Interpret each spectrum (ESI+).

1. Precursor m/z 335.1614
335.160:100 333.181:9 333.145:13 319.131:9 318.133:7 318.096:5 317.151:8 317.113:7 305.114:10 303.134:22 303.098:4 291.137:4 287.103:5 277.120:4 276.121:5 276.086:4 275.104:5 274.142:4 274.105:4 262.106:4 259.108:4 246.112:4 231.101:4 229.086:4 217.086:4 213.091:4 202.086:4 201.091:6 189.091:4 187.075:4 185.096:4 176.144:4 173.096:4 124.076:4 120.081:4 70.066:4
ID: Composition C17H23N2O5+; not identified further. Eluted at 228 s.
Peak assignments: 335.160: C17H23N2O5+ precursor; 319.131: C16H19N2O5+ loss of CH4; 318.133: C17H20NO5+ loss of NH3; 317.151: C17H21N2O4+ loss of H2O; 305.114: C15H17N2O5+ loss of C2H6; 303.134: C16H19N2O4+ loss of CH4O; 287.103: C15H15N2O4+ loss of C2H8O; 277.120: C14H17N2O4+ loss of C3H6O; 275.104: C14H15N2O4+ loss of C3H8O; 262.106: C14H16NO4+ loss of C3H7NO; 259.108: C14H15N2O3+ loss of C3H8O2; 246.112: C14H16NO3+ loss of C3H7NO2; 231.101: C14H15O3+; 229.086: C14H13O3+; 217.086: C13H13O3+; 213.091: C14H13O2+; 202.086: C12H12NO2+; 201.091: C13H13O2+; 189.091: C12H13O2+; 187.075: C12H11O2+; 185.096: C13H13O+; 176.144: C12H18N+; 173.096: C12H13O+; 124.076: C7H10NO+; 120.081: C8H10N+; 70.066: C4H8N+

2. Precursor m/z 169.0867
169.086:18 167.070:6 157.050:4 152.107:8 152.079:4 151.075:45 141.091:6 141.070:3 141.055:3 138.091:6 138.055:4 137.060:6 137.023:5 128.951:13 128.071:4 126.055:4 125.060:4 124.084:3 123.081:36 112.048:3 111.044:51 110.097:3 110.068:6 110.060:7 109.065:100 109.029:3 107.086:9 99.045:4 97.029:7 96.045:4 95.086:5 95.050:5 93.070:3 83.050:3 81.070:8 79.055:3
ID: Composition C9H13O3+; not identified further. Eluted at 224 s.
Peak assignments: 169.086: C9H13O3+ precursor; 151.075: C9H11O2+ loss of H2O; 141.091: C8H13O2+ loss of CO; 137.060: C8H9O2+ loss of CH4O; 125.060: C7H9O2+ loss of C2H4O; 123.081: C8H11O+ loss of CH2O2; 111.044: C6H7O2+ loss of C3H6O; 109.065: C7H9O+ loss of C2H4O2; 107.086: C8H11+ loss of CH2O3; 97.029: C5H5O2+ loss of C4H8O; 95.086: C7H11+ loss of C2H2O3; 95.050: C6H7O+ loss of C3H6O2; 81.070: C6H9+ loss of C3H4O3

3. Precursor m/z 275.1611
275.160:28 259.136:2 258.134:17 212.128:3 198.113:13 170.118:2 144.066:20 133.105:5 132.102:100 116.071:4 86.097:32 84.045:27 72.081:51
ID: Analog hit: gamma-Glutamylleucine | CC(C)CC(NC(=O)CCC(N)C(=O)O)C(=O)O | [M+H]+ | delta +14.0157 | +CH2. Ion C12H23N2O5+, neutral C12H22N2O5. Likely change: one more CH2 (methylated form or homolog). The formula is firmer than the structure. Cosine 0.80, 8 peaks. Eluted at 228 s.
Peak assignments: 275.160: C12H23N2O5+ precursor; 258.134: C12H20NO5+ loss of NH3; 212.128: C11H18NO3+ loss of CH5NO2; 198.113: C10H16NO3+ loss of C2H7NO2; 170.118: C9H16NO2+; 144.066: C6H10NO3+; 132.102: C6H14NO2+; 116.071: C5H10NO2+; 86.097: C5H12N+; 84.045: C4H6NO+

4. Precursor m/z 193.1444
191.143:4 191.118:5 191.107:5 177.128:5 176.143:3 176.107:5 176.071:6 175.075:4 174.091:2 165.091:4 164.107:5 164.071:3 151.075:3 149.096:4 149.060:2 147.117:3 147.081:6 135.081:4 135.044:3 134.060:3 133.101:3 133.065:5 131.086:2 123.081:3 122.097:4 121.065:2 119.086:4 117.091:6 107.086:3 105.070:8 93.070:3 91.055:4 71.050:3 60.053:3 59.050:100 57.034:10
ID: Ion C9H21O4+, likely [M+H]+ of C9H20O4; structure open. Class: Organooxygen compounds. Eluted at 224 s.
Peak assignments: 117.091: C6H13O2+ loss of C3H8O2; 105.070: C8H9+ loss of CH12O4; 59.050: C3H7O+; 57.034: C3H5O+

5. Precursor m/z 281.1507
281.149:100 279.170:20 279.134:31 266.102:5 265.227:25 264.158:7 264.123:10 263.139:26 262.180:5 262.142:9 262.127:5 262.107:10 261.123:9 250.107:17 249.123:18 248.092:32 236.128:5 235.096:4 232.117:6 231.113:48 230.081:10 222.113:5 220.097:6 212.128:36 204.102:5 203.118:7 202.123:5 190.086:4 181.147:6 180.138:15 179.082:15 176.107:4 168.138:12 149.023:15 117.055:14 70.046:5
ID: Best ion formula, uncertain: C14H21N2O4+. Another ion of the same compound would help confirm this. Eluted at 224 s.
Peak assignments: 281.149: C14H21N2O4+ precursor; 264.123: C14H18NO4+ loss of NH3; 263.139: C14H19N2O3+ loss of H2O; 250.107: C13H16NO4+ loss of CH5N; 249.123: C13H17N2O3+ loss of CH4O; 236.128: C13H18NO3+ loss of CH3NO; 235.096: C13H15O4+ loss of CH6N2; 231.113: C13H15N2O2+ loss of CH6O2; 222.113: C12H16NO3+ loss of C2H5NO; 220.097: C12H14NO3+ loss of C2H7NO; 212.128: C11H18NO3+ loss of C3H3NO; 204.102: C12H14NO2+ loss of C2H7NO2; 203.118: C12H15N2O+ loss of C2H6O3; 202.123: C13H16NO+ loss of CH5NO3; 190.086: C11H12NO2+ loss of C3H9NO2; 180.138: C11H18NO+; 179.082: C9H11N2O2+; 176.107: C11H14NO+; 168.138: C10H18NO+; 149.023: C8H5O3+; 117.055: C5H9O3+

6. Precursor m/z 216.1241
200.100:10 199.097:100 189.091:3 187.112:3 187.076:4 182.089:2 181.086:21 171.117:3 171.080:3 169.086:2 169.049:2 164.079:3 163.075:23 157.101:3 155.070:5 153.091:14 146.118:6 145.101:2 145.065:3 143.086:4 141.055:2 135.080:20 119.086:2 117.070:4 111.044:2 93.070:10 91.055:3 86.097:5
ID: Composition C10H18NO4+; not identified further. Eluted at 229 s.
Peak assignments: 199.097: C10H15O4+ loss of NH3; 181.086: C10H13O3+ loss of H2O + NH3; 163.075: C10H11O2+ loss of 2 H2O + NH3; 155.070: C8H11O3+ loss of C2H7NO; 153.091: C9H13O2+ loss of CH5NO2; 135.080: C9H11O+ loss of CH7NO3; 117.070: C9H9+ loss of CH9NO4; 93.070: C7H9+

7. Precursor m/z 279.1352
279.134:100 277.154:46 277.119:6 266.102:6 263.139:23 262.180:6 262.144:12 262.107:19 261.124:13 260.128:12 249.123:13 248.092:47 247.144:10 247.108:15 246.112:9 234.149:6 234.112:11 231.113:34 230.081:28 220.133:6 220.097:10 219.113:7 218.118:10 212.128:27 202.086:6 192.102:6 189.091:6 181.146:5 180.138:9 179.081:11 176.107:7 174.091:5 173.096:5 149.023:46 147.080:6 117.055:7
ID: Composition C14H19N2O4+; not identified further. Eluted at 223 s.
Peak assignments: 279.134: C14H19N2O4+ precursor; 262.107: C14H16NO4+ loss of NH3; 261.124: C14H17N2O3+ loss of H2O; 249.123: C13H17N2O3+ loss of CH2O; 248.092: C13H14NO4+ loss of CH5N; 247.108: C13H15N2O3+ loss of CH4O; 234.112: C13H16NO3+ loss of CH3NO; 231.113: C13H15N2O2+ loss of CH4O2; 230.081: C13H12NO3+ loss of CH7NO; 220.133: C13H18NO2+ loss of CHNO2; 220.097: C12H14NO3+ loss of C2H5NO; 219.113: C12H15N2O2+ loss of C2H4O2; 218.118: C13H16NO2+ loss of CH3NO2; 212.128: C11H18NO3+ loss of C3HNO; 202.086: C12H12NO2+ loss of C2H7NO2; 192.102: C11H14NO2+ loss of C3H5NO2; 189.091: C12H13O2+ loss of C2H6N2O2; 180.138: C11H18NO+ loss of C3HNO3; 179.081: C9H11N2O2+; 176.107: C11H14NO+; 174.091: C11H12NO+; 173.096: C12H13O+; 149.023: C8H5O3+; 147.080: C10H11O+; 117.055: C5H9O3+

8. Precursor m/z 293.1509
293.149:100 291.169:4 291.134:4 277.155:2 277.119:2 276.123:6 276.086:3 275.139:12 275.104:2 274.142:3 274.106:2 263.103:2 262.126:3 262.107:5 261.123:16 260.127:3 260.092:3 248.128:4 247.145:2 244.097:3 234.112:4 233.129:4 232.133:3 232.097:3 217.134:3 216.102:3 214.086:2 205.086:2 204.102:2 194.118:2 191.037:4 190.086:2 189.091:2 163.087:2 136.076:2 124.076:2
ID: Composition C15H21N2O4+; not identified further. Eluted at 223 s.
Peak assignments: 293.149: C15H21N2O4+ precursor; 277.119: C14H17N2O4+ loss of CH4; 276.123: C15H18NO4+ loss of NH3; 275.139: C15H19N2O3+ loss of H2O; 263.103: C13H15N2O4+ loss of C2H6; 262.107: C14H16NO4+ loss of CH5N; 261.123: C14H17N2O3+ loss of CH4O; 248.128: C14H18NO3+ loss of CH3NO; 247.145: C14H19N2O2+ loss of CH2O2; 244.097: C14H14NO3+ loss of CH7NO; 234.112: C13H16NO3+ loss of C2H5NO; 233.129: C13H17N2O2+ loss of C2H4O2; 232.133: C14H18NO2+ loss of CH3NO2; 232.097: C13H14NO3+ loss of C2H7NO; 217.134: C13H17N2O+ loss of C2H4O3; 216.102: C13H14NO2+ loss of C2H7NO2; 214.086: C13H12NO2+ loss of C2H9NO2; 205.086: C12H13O3+ loss of C3H8N2O; 204.102: C12H14NO2+ loss of C3H7NO2; 194.118: C11H16NO2+ loss of C4H5NO2; 190.086: C11H12NO2+; 189.091: C12H13O2+; 163.087: C9H11N2O+; 136.076: C8H10NO+; 124.076: C7H10NO+

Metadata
Listed for the study as a whole: Synechococcus, environmental samples
Mass spectrometer: Q Exactive HF-X
Preparation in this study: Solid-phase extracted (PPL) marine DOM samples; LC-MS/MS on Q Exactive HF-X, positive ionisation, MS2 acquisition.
Method: positive mode, MS2, Q Exactive HF-X
Dataset: DOM Interlab-LCMS 2021 - lab 18
Tags: DOM, Interlab LCMS
MassIVE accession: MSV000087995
